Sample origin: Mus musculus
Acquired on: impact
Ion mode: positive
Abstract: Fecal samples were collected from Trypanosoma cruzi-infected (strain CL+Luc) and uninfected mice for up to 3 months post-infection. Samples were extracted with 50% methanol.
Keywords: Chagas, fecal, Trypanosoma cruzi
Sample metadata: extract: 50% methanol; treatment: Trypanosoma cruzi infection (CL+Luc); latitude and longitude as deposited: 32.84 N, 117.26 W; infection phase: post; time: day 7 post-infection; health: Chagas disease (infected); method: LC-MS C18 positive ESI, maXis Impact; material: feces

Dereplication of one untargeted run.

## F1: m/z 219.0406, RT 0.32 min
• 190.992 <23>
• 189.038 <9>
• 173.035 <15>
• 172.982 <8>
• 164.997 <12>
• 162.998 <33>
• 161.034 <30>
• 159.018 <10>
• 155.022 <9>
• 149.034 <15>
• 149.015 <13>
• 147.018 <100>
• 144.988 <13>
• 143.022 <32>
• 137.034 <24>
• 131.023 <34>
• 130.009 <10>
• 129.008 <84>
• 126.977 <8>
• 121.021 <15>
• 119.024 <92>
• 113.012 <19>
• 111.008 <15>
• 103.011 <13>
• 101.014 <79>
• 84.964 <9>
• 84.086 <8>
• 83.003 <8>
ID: The ion is best explained as C10H7N2O4+.
Peak formulas, by exact mass: 111.008: C5H3O3+; 137.034: C6H5N2O2+ (loss of C4H2O2); 173.035: C9H5N2O2+ (loss of CH2O2)

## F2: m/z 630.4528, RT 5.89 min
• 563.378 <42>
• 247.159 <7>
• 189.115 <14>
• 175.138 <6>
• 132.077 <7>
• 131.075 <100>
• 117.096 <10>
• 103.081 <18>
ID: The ion is C30H64NO12+. Estimated probability 0.98.
Peak formulas, by exact mass: 563.378: C29H55O10+ (loss of CH9NO2)
